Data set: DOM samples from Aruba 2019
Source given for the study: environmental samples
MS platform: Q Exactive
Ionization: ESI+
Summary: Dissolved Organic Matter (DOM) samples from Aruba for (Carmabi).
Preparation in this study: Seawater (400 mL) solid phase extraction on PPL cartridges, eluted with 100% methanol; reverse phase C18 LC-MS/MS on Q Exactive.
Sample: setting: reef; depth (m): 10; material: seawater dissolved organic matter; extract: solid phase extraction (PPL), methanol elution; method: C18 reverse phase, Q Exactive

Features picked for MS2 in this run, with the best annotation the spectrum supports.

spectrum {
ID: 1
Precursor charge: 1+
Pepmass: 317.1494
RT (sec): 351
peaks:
    105.0702=2
    106.0653=5 (C7H8N+)
    122.0602=3
    132.0808=5 (C9H10N+)
    134.0600=6 (C8H8NO+)
    135.0681=3
    136.0757=24 (C8H10NO+)
    148.0757=90 (C9H10NO+)
    149.0835=3
    166.0863=85 (C9H12NO2+)
    174.0914=13 (C11H12NO+)
    176.0707=8 (C10H10NO2+)
    194.0812=100 (C10H12NO3+)
    229.1344=11 (C14H17N2O+)
    257.1277=5
    271.1442=22 (C16H19N2O2+)
    289.1540=4
    299.1382=14
}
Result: C17H21N2O4+; most likely C17H20N2O4 as [M+H]+. No structure assigned.
Possible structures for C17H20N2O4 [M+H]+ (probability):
  Cc1c(C=O)[nH]c(Cc2[nH]c(C=O)c(C)c2CCC(=O)O)c1C (in silico) (0.13)
  Cc1c(C=O)[nH]c(Cc2[nH]c(C=O)c(CCC(=O)O)c2C)c1C (in silico) (0.03)
  other (0.84)

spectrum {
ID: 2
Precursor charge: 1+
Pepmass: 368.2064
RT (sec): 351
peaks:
    155.0632=23
    213.1278=20
    241.1222=22 (C16H17O2+)
    241.1587=37 (C17H21O+)
    255.1380=19 (C17H19O2+)
    259.1327=71 (C16H19O3+)
    269.1537=26 (C18H21O2+)
    271.1691=59 (C18H23O2+)
    287.1282=35 (C17H19O4+)
    287.1644=55 (C18H23O3+)
    305.1385=59 (C17H21O5+)
    305.1752=18 (C18H25O4+)
    315.1226=26
    315.1592=71 (C19H23O4+)
    333.1328=53
    333.1698=100 (C19H25O5+)
    351.1434=80
    351.1808=47 (C19H27O6+)
}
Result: C19H30NO6+; most likely C19H26O6 as [M+NH4]+. No structure assigned.

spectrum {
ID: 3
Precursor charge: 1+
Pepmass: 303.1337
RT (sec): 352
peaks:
    119.0857=3
    157.1012=4
    171.1167=3
    197.1330=3
    212.1077=4
    214.1244=3
    225.1270=3
    228.0885=4
    229.1342=19 (C14H17N2O+)
    239.1433=3
    240.1022=3
    243.1130=20 (C14H15N2O2+)
    243.1380=4
    257.1286=100 (C15H17N2O2+)
    257.1517=4
    285.1231=64 (C16H17N2O3+)
    285.1486=5
    293.7367=4
}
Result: Ion formula C16H19N2O4+; adduct and structure open.

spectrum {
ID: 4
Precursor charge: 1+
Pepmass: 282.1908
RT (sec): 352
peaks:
    87.0447=32 (C4H7O2+)
    89.0603=66 (C4H9O2+)
    98.0605=22
    101.0965=10 (C6H13O+)
    103.0394=100 (C4H7O3+)
    103.0758=35 (C5H11O2+)
    145.1223=39 (C8H17O2+)
    147.1016=59 (C7H15O3+)
    163.0966=38 (C7H15O4+)
    165.1122=11 (C7H17O4+)
    201.1275=9
    209.1007=10
    219.1378=11
    229.1220=11
    247.1330=24
    264.1602=11
    265.1430=24
    265.1652=21 (C12H25O6+)
}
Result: Ion formula C12H28NO6+; adduct and structure open. Likely class: Carboxylic acids and derivatives.

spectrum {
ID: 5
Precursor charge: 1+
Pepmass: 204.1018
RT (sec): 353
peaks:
    91.0547=36 (C7H7+)
    98.0241=6 (C4H4NO2+)
    98.0604=2 (C5H8NO+)
    112.0396=4 (C5H6NO2+)
    113.0474=26
    117.0702=2 (C9H9+)
    121.0650=7 (C8H9O+)
    126.0551=5 (C6H8NO2+)
    129.0700=9 (C10H9+)
    144.0570=5 (C10H8O+•)
    144.0808=23 (C10H10N+)
    145.0647=3 (C10H9O+)
    155.0491=5 (C11H7O+)
    159.0804=15 (C11H11O+)
    172.0757=19 (C11H10NO+)
    176.1069=7 (C11H14NO+)
    187.0753=16 (C12H11O2+)
    204.1019=100 (C12H14NO2+ precursor)
}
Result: Ion formula C12H14NO2+; adduct and structure open.

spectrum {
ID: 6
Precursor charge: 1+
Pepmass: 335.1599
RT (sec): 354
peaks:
    119.0858=4
    145.1011=3
    157.1012=4 (C12H13+)
    159.1169=3
    183.1165=4
    229.1339=10 (C14H17N2O+)
    243.1132=18 (C14H15N2O2+)
    243.1381=4 (C16H19O2+)
    257.1285=97 (C15H17N2O2+)
    259.1455=5 (C15H19N2O2+)
    271.1330=5
    271.1691=5
    285.1232=100 (C16H17N2O3+)
    289.1438=5
    299.1638=4
    303.1338=53 (C16H19N2O4+)
    317.1378=8
    317.1748=6
}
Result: C17H23N2O5+; most likely C17H22N2O5 as [M+H]+. No structure assigned.

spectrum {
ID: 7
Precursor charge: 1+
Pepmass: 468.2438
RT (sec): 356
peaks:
    83.0497=5 (C5H7O+)
    89.0601=2
    101.0601=5 (C5H9O2+)
    111.0444=25 (C6H7O2+)
    127.0755=2
    129.0547=8 (C6H9O3+)
    155.0702=76 (C8H11O3+)
    173.0809=78 (C8H13O4+)
    199.0965=6 (C10H15O4+)
    217.1070=100 (C10H17O5+)
    235.1173=2
    261.1331=12 (C12H21O6+)
    323.1693=3
    345.1542=4
    389.1806=9 (C18H29O9+)
    433.2071=33 (C20H33O10+)
}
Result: C20H38NO11+; most likely C20H34O11 as [M+NH4]+. No structure assigned. Likely class: Carboxylic acids and derivatives.
Possible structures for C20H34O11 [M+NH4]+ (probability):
  O=C(O)CCCCC(=O)OCCOCCOCCOCCOC(=O)CCCCC(=O)O (0.07)
  O=C(CCCCC(=O)OCCOCCOC(=O)CCCCC(=O)OCCO)OCCO (in silico) (0.05)
  other (0.88)

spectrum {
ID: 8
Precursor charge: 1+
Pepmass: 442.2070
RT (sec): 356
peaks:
    87.0446=100 (C4H7O2+)
    131.0705=38 (C6H11O3+)
    187.1330=33 (C10H19O3+)
    297.1482=24 (C19H21O3+)
    315.1587=33 (C19H23O4+)
    333.1693=23 (C19H25O5+)
    343.1536=45 (C20H23O5+)
    343.1908=24
    347.1490=23 (C19H23O6+)
    361.1642=62 (C20H25O6+)
    365.1587=24
    371.1456=29
    371.1887=24
    379.1763=34 (C20H27O7+)
    389.1559=64
    389.1973=26
    407.1685=83
    425.1816=31 (C21H29O9+)
}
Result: C21H32NO9+; most likely C21H28O9 as [M+NH4]+. No structure assigned.

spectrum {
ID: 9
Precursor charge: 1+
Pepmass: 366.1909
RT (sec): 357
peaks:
    107.0859=13 (C8H11+)
    225.1290=14
    239.1430=14 (C17H19O+)
    243.1377=24 (C16H19O2+)
    257.1537=20 (C17H21O2+)
    267.1382=21 (C18H19O2+)
    271.1332=15 (C17H19O3+)
    285.1488=54 (C18H21O3+)
    303.1233=20 (C17H19O5+)
    303.1595=52 (C18H23O4+)
    313.1437=37 (C19H21O4+)
    313.1793=16
    331.1171=19
    331.1543=100 (C19H23O5+)
    331.1900=16
    348.1839=22
    349.1277=22
    349.1648=90 (C19H25O6+)
}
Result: Ion formula C19H28NO6+; adduct and structure open.

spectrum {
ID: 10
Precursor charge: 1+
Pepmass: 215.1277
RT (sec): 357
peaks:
    81.0705=7 (C6H9+)
    83.0497=4 (C5H7O+)
    91.0547=20 (C7H7+)
    93.0704=6 (C7H9+)
    105.0702=12 (C8H9+)
    107.0859=13 (C8H11+)
    109.1015=24 (C8H13+)
    111.0444=9
    119.0857=5
    123.1170=5 (C9H15+)
    129.0547=5
    133.1013=100 (C10H13+)
    143.0856=6
    151.1118=52 (C10H15O+)
    161.0959=19
    179.1066=8
    197.1172=9
    215.1277=85 (C11H19O4+ precursor)
}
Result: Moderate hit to 2-Undecenedioic acid, O=C(O)C=CCCCCCCCC(=O)O; C11H18O4 as [M+H]+. The formula is firmer than the structure. (Lipids and lipid-like molecules / Fatty Acyls)

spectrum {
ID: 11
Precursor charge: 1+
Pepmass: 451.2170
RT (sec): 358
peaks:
    83.0497=9 (C5H7O+)
    89.0602=4
    101.0600=7 (C5H9O2+)
    109.0655=3
    111.0443=32 (C6H7O2+)
    113.0599=2
    127.0754=4
    129.0548=10 (C6H9O3+)
    147.0653=2
    155.0702=95 (C8H11O3+)
    173.0809=94 (C8H13O4+)
    199.0960=7 (C10H15O4+)
    217.1070=100 (C10H17O5+)
    261.1330=12 (C12H21O6+)
    345.1585=3
    389.1814=9 (C18H29O9+)
    415.1733=2
    433.2078=26 (C20H33O10+)
}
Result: C20H35O11+; most likely C20H34O11 as [M+H]+. No structure assigned. Likely class: Carboxylic acids and derivatives.
Possible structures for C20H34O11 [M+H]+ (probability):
  O=C(O)CCCCC(=O)OCCOCCOC(=O)CCCCC(=O)OCCOCCO (in silico) (0.08)
  O=C(CCCCC(=O)OCCOCCOC(=O)CCCCC(=O)OCCO)OCCO (in silico) (0.06)
  other (0.86)

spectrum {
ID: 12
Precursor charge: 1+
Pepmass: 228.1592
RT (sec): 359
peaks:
    100.1125=7 (C6H14N+)
    107.0861=3
    126.0916=4
    140.1180=4
    150.0911=4 (C9H12NO+)
    167.1064=3
    175.1114=2
    178.1227=51 (C11H16NO+)
    182.1540=44 (C11H20NO+)
    193.1226=2
    196.1332=100 (C11H18NO2+)
    196.1810=5
    210.1489=74 (C12H20NO2+)
    228.1590=16 (C12H22NO3+ precursor)
}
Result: Ion formula C12H22NO3+; adduct and structure open.

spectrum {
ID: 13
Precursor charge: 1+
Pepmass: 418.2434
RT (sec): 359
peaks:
    87.0446=90 (C4H7O2+)
    89.0603=64 (C4H9O2+)
    93.0703=10 (C7H9+)
    107.0858=11 (C8H11+)
    117.0702=7 (C9H9+)
    121.0652=27 (C8H9O+)
    133.0861=35 (C6H13O3+)
    134.0970=7
    135.0806=22 (C9H11O+)
    163.0754=100 (C10H11O2+)
    165.0909=12 (C10H13O2+)
    170.0728=9
    207.1017=44 (C12H15O3+)
    251.1273=14
    295.1537=12
    337.1686=7
    365.1604=9
    401.2168=33 (C20H33O8+)
}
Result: C20H36NO8+; most likely C20H32O8 as [M+NH4]+. No structure assigned.

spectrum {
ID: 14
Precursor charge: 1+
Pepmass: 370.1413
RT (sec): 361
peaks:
    79.0548=4
    97.0652=8 (C6H9O+)
    105.0702=5 (C8H9+)
    133.0649=5 (C9H9O+)
    139.0754=8 (C8H11O2+)
    168.0575=71 (C9H11ClN+)
    169.0414=100 (C9H10ClO+)
    186.0681=36 (C9H13ClNO+)
    266.0942=23 (C14H17ClNO2+)
    289.1428=6
    292.1097=4
    307.1530=5
    317.1378=5
    324.1358=8 (C17H23ClNO3+)
    335.1481=9
    335.1851=3
    353.1593=6
    370.1409=18 (C18H25ClNO5+ precursor)
}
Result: Ion formula C18H25ClNO5+; adduct and structure open.

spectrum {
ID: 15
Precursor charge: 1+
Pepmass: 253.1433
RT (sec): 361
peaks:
    93.0704=13 (C7H9+)
    95.0861=10 (C7H11+)
    97.0653=20 (C6H9O+)
    107.0859=28 (C8H11+)
    111.0807=10 (C7H11O+)
    119.0858=10 (C9H11+)
    123.0806=28 (C8H11O+)
    139.0754=10 (C8H11O2+)
    151.0755=21 (C9H11O2+)
    151.1118=13 (C10H15O+)
    171.1170=11 (C13H15+)
    175.1116=15 (C12H15O+)
    189.1273=24 (C13H17O+)
    193.1224=26 (C12H17O2+)
    207.1380=74 (C13H19O2+)
    217.1224=42 (C14H17O2+)
    235.1328=100 (C14H19O3+)
    253.1427=58 (C14H21O4+ precursor)
}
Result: C14H21O4+; most likely C14H20O4 as [M+H]+. No structure assigned.

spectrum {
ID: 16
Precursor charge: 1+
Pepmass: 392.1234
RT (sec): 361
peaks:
    149.0234=12 (C8H5O3+)
    150.0268=6
    296.1258=2
    316.1074=21 (C16H20ClNNaO2+)
    332.1023=97 (C16H20ClNNaO3+)
    357.1696=3
    360.0980=6 (C17H20ClNNaO4+)
    375.1400=2
    375.1842=3
    392.1238=100 (C18H24ClNNaO5+ precursor)
}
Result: Ion formula C18H24ClNNaO5+; adduct and structure open. This ion alone may not settle the call.

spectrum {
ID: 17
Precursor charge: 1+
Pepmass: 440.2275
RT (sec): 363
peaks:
    299.1641=33 (C19H23O3+)
    313.1437=34 (C19H21O4+)
    313.1803=33 (C20H25O3+)
    331.1543=32 (C19H23O5+)
    341.1375=30
    341.1752=59 (C21H25O4+)
    345.1704=32 (C20H25O5+)
    359.1482=68
    359.1858=74 (C21H27O5+)
    369.1692=56 (C22H25O5+)
    377.1553=52
    377.2014=29
    387.1338=39
    387.1820=97
    405.1523=79
    405.1916=100 (C22H29O7+)
    423.1547=60
    423.2044=42
}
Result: C22H34NO8+; most likely C22H30O8 as [M+NH4]+. No structure assigned.

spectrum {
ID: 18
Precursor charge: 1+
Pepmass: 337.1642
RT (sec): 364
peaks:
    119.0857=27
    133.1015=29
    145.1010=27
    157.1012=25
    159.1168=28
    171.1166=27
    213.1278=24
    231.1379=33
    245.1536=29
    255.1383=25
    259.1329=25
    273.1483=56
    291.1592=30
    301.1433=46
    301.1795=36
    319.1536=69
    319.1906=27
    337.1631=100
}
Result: No confident match or formula.

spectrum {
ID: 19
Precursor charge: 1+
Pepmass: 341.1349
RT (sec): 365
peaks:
    98.0969=13 (C6H12N+)
    114.0916=3
    116.1073=4
    156.1383=20 (C9H18NO+)
    174.1488=100 (C9H20NO2+)
    208.0250=10 (C10H10NS2+)
    341.1357=6 (C16H25N2O2S2+ precursor)
}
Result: C16H25N2O2S2+; most likely C16H24N2O2S2 as [M+H]+. No structure assigned.

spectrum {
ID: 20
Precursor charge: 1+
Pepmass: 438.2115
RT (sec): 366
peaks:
    81.0704=18 (C6H9+)
    201.0912=19 (C13H13O2+)
    255.1385=18 (C17H19O2+)
    269.1540=22 (C18H21O2+)
    283.1698=21 (C19H23O2+)
    295.1676=19
    297.1477=20
    311.1646=31 (C20H23O3+)
    315.1590=22 (C19H23O4+)
    329.1755=21 (C20H25O4+)
    339.1594=35 (C21H23O4+)
    343.1528=21
    357.1702=57 (C21H25O5+)
    367.1527=20
    375.1820=37
    385.1632=61
    403.1747=100 (C22H27O7+)
    421.1901=71
}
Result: C22H32NO8+; most likely C22H28O8 as [M+NH4]+. No structure assigned.
